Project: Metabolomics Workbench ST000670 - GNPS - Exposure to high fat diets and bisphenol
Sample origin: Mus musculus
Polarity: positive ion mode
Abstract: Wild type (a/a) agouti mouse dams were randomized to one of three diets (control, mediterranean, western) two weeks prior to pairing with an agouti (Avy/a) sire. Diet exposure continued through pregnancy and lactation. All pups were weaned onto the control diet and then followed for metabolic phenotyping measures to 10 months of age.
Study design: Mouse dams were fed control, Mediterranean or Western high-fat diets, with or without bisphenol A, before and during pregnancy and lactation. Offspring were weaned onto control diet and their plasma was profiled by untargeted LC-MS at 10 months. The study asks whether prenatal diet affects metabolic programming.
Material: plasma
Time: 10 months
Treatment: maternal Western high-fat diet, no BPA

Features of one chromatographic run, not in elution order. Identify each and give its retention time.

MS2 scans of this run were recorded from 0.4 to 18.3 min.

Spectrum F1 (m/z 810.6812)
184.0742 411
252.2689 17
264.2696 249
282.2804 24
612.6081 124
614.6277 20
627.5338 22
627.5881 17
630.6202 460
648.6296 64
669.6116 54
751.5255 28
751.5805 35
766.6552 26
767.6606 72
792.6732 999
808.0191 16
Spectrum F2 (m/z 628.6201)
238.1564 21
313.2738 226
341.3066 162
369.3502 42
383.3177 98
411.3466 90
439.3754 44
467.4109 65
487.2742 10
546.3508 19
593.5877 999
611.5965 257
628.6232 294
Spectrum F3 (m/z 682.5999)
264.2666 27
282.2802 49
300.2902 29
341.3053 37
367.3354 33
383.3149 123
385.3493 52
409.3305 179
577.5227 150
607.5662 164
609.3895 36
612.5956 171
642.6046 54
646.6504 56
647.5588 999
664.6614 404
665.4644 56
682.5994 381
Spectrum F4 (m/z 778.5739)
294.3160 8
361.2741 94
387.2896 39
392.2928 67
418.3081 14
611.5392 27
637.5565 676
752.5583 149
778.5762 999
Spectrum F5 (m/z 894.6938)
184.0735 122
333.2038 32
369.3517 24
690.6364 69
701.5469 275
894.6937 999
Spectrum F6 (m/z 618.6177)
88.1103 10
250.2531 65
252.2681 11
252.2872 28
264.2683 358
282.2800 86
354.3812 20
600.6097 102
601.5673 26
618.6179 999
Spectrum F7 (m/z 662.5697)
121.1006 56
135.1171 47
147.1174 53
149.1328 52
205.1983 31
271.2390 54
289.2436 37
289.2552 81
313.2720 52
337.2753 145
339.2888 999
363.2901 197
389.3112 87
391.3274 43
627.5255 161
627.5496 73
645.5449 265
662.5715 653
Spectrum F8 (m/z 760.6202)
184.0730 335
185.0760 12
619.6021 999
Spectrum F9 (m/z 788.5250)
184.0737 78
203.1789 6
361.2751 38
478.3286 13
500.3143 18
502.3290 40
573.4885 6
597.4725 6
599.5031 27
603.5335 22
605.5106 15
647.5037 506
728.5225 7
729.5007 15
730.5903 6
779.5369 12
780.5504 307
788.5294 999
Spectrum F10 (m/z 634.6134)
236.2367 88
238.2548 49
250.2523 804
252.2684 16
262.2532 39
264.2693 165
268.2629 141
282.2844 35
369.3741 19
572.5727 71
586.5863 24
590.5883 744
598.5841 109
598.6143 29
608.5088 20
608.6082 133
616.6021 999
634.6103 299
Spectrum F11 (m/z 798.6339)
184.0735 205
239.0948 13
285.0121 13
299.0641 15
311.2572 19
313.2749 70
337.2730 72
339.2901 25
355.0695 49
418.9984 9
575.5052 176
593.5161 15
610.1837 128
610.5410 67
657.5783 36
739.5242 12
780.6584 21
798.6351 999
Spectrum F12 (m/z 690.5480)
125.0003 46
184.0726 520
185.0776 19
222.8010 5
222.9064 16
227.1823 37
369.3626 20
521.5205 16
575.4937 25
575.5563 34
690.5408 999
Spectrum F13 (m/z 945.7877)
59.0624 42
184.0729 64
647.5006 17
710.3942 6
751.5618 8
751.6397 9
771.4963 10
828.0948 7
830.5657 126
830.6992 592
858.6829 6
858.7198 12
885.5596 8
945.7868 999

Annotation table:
F1 (810.6812): Tentative: HexCer 18:1;O2/24:1 (C48H91NO8, [M+H]+). tR 8.0 min.
F2 (628.6201): Ion C39H82NO4+, likely [M+NH4]+ of C39H78O4; structure open. Class: Glycerolipids. tR 9.4 min.
F3 (682.5999): Tentative composition C41H80NO6+. tR 8.9 min.
F4 (778.5739): Ion C45H81NO7P+, likely [M+H]+ of C45H80NO7P; structure open. tR 7.3 min.
F5 (894.6938): Main product ions: 701.5469 C40H78O7P+, 369.3517 C27H45+. Lipid PC 44:4 (C52H96NO8P, [M+H]+); chains and positions are not fixed. tR 8.7 min.
F6 (618.6177): Main product ions: 600.6097 C41H78NO+, 282.2800 C18H36NO+, 264.2683 C18H34N+, 250.2531 C17H32N+. Composition C41H80NO2+; not identified further. Class: Sphingolipids. tR 8.8 min.
F7 (662.5697): Composition C41H76NO5+; not identified further. Class: Glycerolipids. tR 8.0 min.
F8 (760.6202): Composition C43H87NO7P+; not identified further. tR 8.4 min.
F9 (788.5250): Main product ions: 502.3290 C26H49NO6P+, 361.2751 C23H37O3+. Composition C45H75NO8P+; not identified further. tR 6.0 min.
F10 (634.6134): Fragments: 616.6021 C41H78NO2+, 590.5883 C39H76NO2+, 250.2523 C17H32N+. Composition C41H80NO3+; not identified further. Class: Sphingolipids. tR 8.3 min.
F11 (798.6339): [M+H]+ of PC O-38:3, C46H88NO7P (rule-based lipid annotation). tR 7.6 min.
F12 (690.5480): Assigned ions: 575.5563 C35H76O3P+, 125.0003 C2H6O4P+. Lipid PC O-30:1 (C38H76NO7P, [M+H]+); chains and positions are not fixed. tR 6.1 min.
F13 (945.7877): Composition C57H105N2O8+; not identified further. Another ion of the same compound would help confirm this. tR 9.0 min.
